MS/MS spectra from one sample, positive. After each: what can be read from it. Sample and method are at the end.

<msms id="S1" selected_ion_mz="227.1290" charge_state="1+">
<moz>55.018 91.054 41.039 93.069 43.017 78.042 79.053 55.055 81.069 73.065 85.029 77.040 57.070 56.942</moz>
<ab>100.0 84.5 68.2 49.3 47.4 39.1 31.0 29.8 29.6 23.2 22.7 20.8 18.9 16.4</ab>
<ann>"C3H3O+" "C7H7+" "C3H5+" "C7H9+" "C2H3O+" "" "" "C4H7+" "" "C4H9O+" "C4H5O2+" "C6H5+" "C4H9+" ""</ann>
</msms>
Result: The ion is C12H19O4+. tR 3.0 min.

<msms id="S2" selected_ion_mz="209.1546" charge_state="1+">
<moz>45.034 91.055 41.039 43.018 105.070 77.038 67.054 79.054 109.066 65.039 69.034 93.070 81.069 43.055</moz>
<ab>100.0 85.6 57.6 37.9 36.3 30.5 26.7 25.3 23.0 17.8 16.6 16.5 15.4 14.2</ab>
<ann>"C2H5O+" "C7H7+" "C3H5+" "C2H3O+" "C8H9+" "C6H5+" "C5H7+" "C6H7+" "C7H9O+" "C5H5+" "C4H5O+" "C7H9+" "C6H9+" "C3H7+"</ann>
</msms>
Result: The ion is C13H21O2+. tR 3.1 min.

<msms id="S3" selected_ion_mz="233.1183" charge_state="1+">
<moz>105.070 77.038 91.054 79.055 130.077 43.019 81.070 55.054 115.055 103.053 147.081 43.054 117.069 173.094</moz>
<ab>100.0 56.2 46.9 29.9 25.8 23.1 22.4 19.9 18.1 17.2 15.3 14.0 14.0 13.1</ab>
<ann>"C8H9+" "C6H5+" "C7H7+" "C6H7+" "C10H10+•" "C2H3O+" "C6H9+" "C4H7+" "C9H7+" "" "C10H11O+" "C3H7+" "" ""</ann>
</msms>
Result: Ion C14H17O3+, likely [M+H]+ of C14H16O3; structure open. tR 3.2 min.
Structure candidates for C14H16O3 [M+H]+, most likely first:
- fraxinellone, CC1=C2C(=O)OC(c3ccoc3)C2(C)CCC1: 20%
- none of these: 80%

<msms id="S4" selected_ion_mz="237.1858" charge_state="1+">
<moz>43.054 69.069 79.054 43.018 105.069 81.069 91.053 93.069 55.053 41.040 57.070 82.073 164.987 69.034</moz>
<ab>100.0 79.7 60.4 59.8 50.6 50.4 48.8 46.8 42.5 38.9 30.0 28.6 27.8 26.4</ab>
<ann>"C3H7+" "" "C6H7+" "C2H3O+" "" "" "" "C7H9+" "" "C3H5+" "C4H9+" "" "" "C4H5O+"</ann>
</msms>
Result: The ion is C15H25O2+. tR 3.3 min.

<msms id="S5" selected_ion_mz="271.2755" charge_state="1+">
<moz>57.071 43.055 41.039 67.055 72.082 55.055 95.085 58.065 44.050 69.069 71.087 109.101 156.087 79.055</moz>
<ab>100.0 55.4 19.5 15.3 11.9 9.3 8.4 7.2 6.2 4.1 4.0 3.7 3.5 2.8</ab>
<ann>"C4H9+" "C3H7+" "C3H5+" "C5H7+" "C4H10N+" "C4H7+" "C7H11+" "C3H8N+" "C2H6N+" "C5H9+" "" "" "" ""</ann>
</msms>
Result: Ion C16H35N2O+, likely [M+H]+ of C16H34N2O; structure open. tR 4.6 min.

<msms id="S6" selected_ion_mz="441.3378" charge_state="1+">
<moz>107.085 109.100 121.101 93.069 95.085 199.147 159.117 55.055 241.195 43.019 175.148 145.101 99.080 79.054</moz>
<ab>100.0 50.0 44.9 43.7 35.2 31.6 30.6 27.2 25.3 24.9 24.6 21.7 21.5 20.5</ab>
<ann>"C8H11+" "" "C9H13+" "C7H9+" "C7H11+" "" "C12H15+" "C4H7+" "C18H25+" "C2H3O+" "C13H19+" "C11H13+" "C6H11O+" "C6H7+"</ann>
</msms>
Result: The ion is C29H45O3+. tR 5.1 min.

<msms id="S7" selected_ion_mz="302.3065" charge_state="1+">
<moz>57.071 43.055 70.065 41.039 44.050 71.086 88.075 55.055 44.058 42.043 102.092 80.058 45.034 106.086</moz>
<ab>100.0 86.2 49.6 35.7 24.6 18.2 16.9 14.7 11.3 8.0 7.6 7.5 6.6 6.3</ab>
<ann>"C4H9+" "C3H7+" "" "C3H5+" "" "C5H11+" "" "C4H7+" "" "" "" "" "C2H5O+" ""</ann>
</msms>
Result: The ion is C18H40NO2+. tR 5.1 min.

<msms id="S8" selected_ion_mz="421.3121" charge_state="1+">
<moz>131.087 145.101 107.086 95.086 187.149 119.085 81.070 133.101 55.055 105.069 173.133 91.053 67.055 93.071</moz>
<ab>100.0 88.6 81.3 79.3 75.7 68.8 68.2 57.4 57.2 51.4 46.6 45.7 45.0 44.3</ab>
<ann>"C10H11+" "C11H13+" "C8H11+" "C7H11+" "C14H19+" "" "C6H9+" "C10H13+" "C4H7+" "" "C13H17+" "" "C5H7+" "C7H9+"</ann>
</msms>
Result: The ion is C29H41O2+. tR 5.2 min.

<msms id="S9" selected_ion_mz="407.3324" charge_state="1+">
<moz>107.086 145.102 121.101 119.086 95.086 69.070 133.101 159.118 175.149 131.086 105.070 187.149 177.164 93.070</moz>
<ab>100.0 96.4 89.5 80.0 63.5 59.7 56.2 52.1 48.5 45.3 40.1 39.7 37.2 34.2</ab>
<ann>"C8H11+" "C11H13+" "C9H13+" "C9H11+" "C7H11+" "C5H9+" "C10H13+" "C12H15+" "C13H19+" "C10H11+" "C8H9+" "C14H19+" "C13H21+" "C7H9+"</ann>
</msms>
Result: The ion is C29H43O+. tR 5.3 min.

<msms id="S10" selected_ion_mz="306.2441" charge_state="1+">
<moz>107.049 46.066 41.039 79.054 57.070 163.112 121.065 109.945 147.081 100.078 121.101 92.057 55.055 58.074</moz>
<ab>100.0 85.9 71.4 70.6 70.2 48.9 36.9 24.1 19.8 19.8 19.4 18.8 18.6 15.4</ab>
<ann>"C7H7O+" "C2H8N+" "C3H5+" "C6H7+" "C4H9+" "C11H15O+" "C8H9O+" "" "C10H11O+" "" "C9H13+" "" "C4H7+" ""</ann>
</msms>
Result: The ion is C19H32NO2+. tR 5.8 min.

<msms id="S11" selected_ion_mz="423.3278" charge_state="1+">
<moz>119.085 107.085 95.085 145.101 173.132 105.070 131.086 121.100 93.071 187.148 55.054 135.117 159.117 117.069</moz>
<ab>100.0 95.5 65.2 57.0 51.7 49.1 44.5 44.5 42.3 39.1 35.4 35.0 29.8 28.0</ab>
<ann>"C9H11+" "C8H11+" "C7H11+" "C11H13+" "" "C8H9+" "C10H11+" "" "C7H9+" "C14H19+" "C4H7+" "C10H15+" "C12H15+" "C9H9+"</ann>
</msms>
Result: The ion is C29H43O2+. tR 5.9 min.

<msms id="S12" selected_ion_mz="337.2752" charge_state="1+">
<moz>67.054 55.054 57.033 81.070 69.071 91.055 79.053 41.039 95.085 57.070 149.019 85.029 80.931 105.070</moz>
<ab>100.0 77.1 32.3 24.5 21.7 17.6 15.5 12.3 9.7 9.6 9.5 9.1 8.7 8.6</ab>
<ann>"C5H7+" "C4H7+" "C3H5O+" "C6H9+" "C5H9+" "C7H7+" "C6H7+" "C3H5+" "C7H11+" "C4H9+" "" "C4H5O2+" "" "C8H9+"</ann>
</msms>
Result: The ion is C21H37O3+. tR 5.9 min.
Structure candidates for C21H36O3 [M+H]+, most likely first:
- oxiran-2-ylmethyl (9Z,12Z)-octadeca-9,12-dienoate, CCCCCC=CCC=CCCCCCCCC(=O)OCC1CO1: 8%
- 3-hexadec-15-enylidene-5-(hydroxymethyl)oxolan-2-one, C=CCCCCCCCCCCCCCC=C1CC(CO)OC1=O: 6%
- none of these: 86%

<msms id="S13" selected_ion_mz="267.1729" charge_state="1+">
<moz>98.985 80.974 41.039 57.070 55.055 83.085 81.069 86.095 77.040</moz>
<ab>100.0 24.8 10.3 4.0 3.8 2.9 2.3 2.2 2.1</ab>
<ann>"H4O4P+" "H2O3P+" "C3H5+" "" "" "" "" "" ""</ann>
</msms>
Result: Ion C12H28O4P+, likely [M+H]+ of C12H27O4P; structure open. tR 6.1 min.
Structure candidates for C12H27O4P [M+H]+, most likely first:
- Tributyl phosphate, CCCCOP(=O)(OCCCC)OCCCC: 50%
- Triisobutyl phosphate, CC(C)COP(=O)(OCC(C)C)OCC(C)C: 6%
- none of these: 44%

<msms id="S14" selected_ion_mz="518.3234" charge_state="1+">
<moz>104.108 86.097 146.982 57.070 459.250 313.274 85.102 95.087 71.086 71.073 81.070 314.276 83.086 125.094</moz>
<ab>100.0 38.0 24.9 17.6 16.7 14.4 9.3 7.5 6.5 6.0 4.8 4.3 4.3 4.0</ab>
<ann>"C5H14NO+" "C5H12N+" "C2H5NaO4P+" "C4H9+" "C21H41NaO7P+" "C19H37O3+" "C6H13+" "" "C5H11+" "" "C6H9+" "" "C6H11+" ""</ann>
</msms>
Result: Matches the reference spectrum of LPC 16:0: C24H50NO7P, ion [M+Na]+. tR 6.1 min.

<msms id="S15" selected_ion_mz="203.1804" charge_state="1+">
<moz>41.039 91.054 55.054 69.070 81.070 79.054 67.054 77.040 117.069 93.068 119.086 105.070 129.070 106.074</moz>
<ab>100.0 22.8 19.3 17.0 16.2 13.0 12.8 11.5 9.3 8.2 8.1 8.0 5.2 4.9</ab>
<ann>"C3H5+" "C7H7+" "C4H7+" "C5H9+" "C6H9+" "C6H7+" "C5H7+" "" "C9H9+" "" "C9H11+" "C8H9+" "" ""</ann>
</msms>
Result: The ion is C15H23+. tR 6.4 min.

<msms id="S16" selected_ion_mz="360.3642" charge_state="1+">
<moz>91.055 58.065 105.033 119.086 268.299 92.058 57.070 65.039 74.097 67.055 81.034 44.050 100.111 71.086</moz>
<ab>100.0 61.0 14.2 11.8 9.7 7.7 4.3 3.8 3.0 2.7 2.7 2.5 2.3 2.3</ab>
<ann>"C7H7+" "C3H8N+" "" "C9H11+" "C18H38N+" "" "C4H9+" "" "" "" "" "" "" ""</ann>
</msms>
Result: [M]+ of C25H46N: Cetalkonium, CCCCCCCCCCCCCCCC[N+](C)(C)Cc1ccccc1, or an isomer much like it. Likely class: Benzene and substituted derivatives. tR 6.4 min.
Structure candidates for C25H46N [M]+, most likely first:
- Cetalkonium, CCCCCCCCCCCCCCCC[N+](C)(C)Cc1ccccc1: 92%
- none of these: 8%

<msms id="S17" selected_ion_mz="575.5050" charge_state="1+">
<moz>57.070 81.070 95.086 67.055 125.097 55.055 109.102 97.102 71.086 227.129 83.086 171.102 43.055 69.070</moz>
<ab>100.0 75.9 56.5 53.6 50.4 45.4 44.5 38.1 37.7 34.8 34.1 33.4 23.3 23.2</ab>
<ann>"C4H9+" "C6H9+" "C7H11+" "C5H7+" "C8H13O+" "C4H7+" "C8H13+" "C7H13+" "C5H11+" "C12H19O4+" "C6H11+" "C9H15O3+" "C3H7+" "C5H9+"</ann>
</msms>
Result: Ion C37H67O4+, likely [M+H-H2O]+ of C37H68O5; structure open. tR 6.5 min.

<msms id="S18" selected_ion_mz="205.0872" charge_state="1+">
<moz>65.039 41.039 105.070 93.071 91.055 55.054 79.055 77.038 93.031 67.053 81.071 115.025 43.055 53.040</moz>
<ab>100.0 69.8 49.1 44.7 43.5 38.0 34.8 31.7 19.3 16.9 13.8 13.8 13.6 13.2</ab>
<ann>"C5H5+" "C3H5+" "C8H9+" "C7H9+" "C7H7+" "C4H7+" "C6H7+" "C6H5+" "" "" "C6H9+" "" "C3H7+" ""</ann>
</msms>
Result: The ion is C12H13O3+. tR 6.6 min.

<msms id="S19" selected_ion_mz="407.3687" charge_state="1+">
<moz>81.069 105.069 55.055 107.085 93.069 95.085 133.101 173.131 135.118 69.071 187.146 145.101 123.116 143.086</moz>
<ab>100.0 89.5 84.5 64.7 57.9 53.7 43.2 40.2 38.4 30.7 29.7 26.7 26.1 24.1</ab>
<ann>"C6H9+" "C8H9+" "C4H7+" "" "C7H9+" "C7H11+" "C10H13+" "" "C10H15+" "C5H9+" "" "C11H13+" "C9H15+" "C11H11+"</ann>
</msms>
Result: The ion is C30H47+. tR 6.6 min.

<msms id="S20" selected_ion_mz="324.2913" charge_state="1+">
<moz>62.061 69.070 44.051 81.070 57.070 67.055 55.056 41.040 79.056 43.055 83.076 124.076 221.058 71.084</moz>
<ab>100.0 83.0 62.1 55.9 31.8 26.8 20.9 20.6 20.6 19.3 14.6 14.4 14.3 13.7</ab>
<ann>"C2H8NO+" "C5H9+" "" "C6H9+" "C4H9+" "C5H7+" "" "" "" "C3H7+" "" "C7H10NO+" "" ""</ann>
</msms>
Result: NAE 18:2, C20H37NO2, [M+H]+; N-acylethanolamine by its class-specific fragments. tR 6.7 min.

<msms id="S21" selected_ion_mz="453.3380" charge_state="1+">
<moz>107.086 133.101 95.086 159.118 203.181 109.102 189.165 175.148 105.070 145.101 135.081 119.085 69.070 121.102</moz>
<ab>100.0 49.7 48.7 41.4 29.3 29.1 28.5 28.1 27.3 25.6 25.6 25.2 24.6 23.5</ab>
<ann>"C8H11+" "C10H13+" "C7H11+" "C12H15+" "C15H23+" "C8H13+" "C14H21+" "C13H19+" "C8H9+" "C11H13+" "C9H11O+" "C9H11+" "C5H9+" "C9H13+"</ann>
</msms>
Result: The ion is C30H45O3+. tR 7.0 min.

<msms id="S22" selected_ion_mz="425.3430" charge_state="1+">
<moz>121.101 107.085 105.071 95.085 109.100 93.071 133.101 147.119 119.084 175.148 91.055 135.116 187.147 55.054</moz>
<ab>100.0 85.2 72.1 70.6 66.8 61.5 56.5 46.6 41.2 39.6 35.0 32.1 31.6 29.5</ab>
<ann>"C9H13+" "C8H11+" "" "C7H11+" "" "C7H9+" "C10H13+" "" "" "C13H19+" "C7H7+" "C10H15+" "C14H19+" "C4H7+"</ann>
</msms>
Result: The ion is C29H45O2+. tR 7.0 min.

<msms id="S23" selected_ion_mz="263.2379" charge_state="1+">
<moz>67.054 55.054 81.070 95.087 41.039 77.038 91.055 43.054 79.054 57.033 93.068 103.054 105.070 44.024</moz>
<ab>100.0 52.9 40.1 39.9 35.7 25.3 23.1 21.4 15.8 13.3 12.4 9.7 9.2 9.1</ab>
<ann>"C5H7+" "C4H7+" "C6H9+" "C7H11+" "C3H5+" "C6H5+" "C7H7+" "C3H7+" "C6H7+" "C3H5O+" "" "C8H7+" "C8H9+" ""</ann>
</msms>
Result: Ion C18H31O+, likely [M+H]+ of C18H30O; structure open. tR 7.1 min.

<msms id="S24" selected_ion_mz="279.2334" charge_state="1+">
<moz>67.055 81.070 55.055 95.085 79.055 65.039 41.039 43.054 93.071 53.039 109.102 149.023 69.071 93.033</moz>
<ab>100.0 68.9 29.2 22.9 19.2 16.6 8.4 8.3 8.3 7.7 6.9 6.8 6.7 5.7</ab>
<ann>"C5H7+" "C6H9+" "C4H7+" "C7H11+" "C6H7+" "C5H5+" "" "" "C7H9+" "" "C8H13+" "" "C5H9+" ""</ann>
</msms>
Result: [M+H]+ of FA 18:3, C18H30O2; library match, given at the level the spectrum supports. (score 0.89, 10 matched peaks). tR 7.1 min.

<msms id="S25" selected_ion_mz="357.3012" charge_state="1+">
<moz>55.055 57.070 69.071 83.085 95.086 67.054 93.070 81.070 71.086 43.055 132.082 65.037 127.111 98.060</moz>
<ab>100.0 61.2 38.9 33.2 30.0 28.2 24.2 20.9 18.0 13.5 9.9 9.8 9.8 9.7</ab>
<ann>"C4H7+" "C4H9+" "C5H9+" "C6H11+" "C7H11+" "C5H7+" "C7H9+" "C6H9+" "C5H11+" "C3H7+" "" "" "" ""</ann>
</msms>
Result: The ion is C21H41O4+. tR 7.5 min.

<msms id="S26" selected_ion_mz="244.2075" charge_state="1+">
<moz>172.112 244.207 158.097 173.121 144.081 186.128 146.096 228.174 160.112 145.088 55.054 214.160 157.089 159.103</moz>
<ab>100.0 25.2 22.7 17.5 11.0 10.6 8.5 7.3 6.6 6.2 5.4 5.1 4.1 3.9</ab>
<ann>"C12H14N+" "C17H26N+ precursor" "C11H12N+" "C12H15N+•" "C10H10N+" "C13H16N+" "C10H12N+" "C16H22N+" "C11H14N+" "" "C4H7+" "C15H20N+" "" ""</ann>
</msms>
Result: The ion is C17H26N+. tR 7.6 min.

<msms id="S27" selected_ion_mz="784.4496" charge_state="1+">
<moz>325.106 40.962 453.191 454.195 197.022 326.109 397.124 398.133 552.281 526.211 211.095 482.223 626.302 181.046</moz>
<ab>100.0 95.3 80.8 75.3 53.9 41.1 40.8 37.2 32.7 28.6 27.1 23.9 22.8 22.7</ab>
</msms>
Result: Unknown. tR 7.8 min.

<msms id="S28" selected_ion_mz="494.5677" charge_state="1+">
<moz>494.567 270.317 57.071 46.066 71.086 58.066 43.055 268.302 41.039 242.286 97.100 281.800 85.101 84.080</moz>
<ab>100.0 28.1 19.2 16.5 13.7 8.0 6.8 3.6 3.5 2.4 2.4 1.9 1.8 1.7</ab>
<ann>"C34H72N+ precursor" "C18H40N+" "C4H9+" "" "C5H11+" "C3H8N+" "" "" "C3H5+" "C16H36N+" "" "" "C6H13+" ""</ann>
</msms>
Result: The ion is C34H72N+. tR 8.0 min.
Structure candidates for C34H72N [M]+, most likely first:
- Dihexadecyldimethylammonium, CCCCCCCCCCCCCCCC[N+](C)(C)CCCCCCCCCCCCCCCC: 35%
- none of these: 65%

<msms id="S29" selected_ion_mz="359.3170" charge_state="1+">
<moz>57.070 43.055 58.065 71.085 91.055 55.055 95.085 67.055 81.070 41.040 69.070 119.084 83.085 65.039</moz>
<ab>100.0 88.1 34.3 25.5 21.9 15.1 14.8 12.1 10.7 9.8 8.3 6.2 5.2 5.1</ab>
<ann>"C4H9+" "C3H7+" "" "C5H11+" "C7H7+" "C4H7+" "C7H11+" "C5H7+" "C6H9+" "" "C5H9+" "" "C6H11+" "C5H5+"</ann>
</msms>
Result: Ion C21H43O4+, likely [M+H]+ of C21H42O4; structure open. tR 8.1 min.

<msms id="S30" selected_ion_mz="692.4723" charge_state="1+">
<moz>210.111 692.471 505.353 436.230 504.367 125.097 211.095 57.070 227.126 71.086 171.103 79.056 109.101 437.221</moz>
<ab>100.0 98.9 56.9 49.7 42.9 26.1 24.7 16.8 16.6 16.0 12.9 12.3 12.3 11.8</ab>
<ann>"C9H17NNaO3+" "C37H67NNaO9+ precursor" "" "C21H35NNaO7+" "" "C8H13O+" "C9H16NaO4+" "C4H9+" "C10H20NaO4+" "C5H11+" "C9H15O3+" "" "C8H13+" ""</ann>
</msms>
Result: Ion C37H67NNaO9+, likely [M+Na]+ of C37H67NO9; structure open. tR 8.1 min.
Structure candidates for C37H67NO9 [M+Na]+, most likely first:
- CCCCCCCCCCCCCCCC(=O)OCC(COC(=O)CCCCCCCC(N)=O)OC(=O)CCCCCCCC(=O)O (in silico): 13%
- none of these: 87%

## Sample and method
Method: positive ESI, C18, iterative data-dependent MS/MS, collision energy 40 eV
Run type: pooled QC
Data set: Apple Fruit Methanolic Extraction of Metabolites - Data Dependent LC-MSMS
Tags: apple, methanol, fruit, food, metabolomics
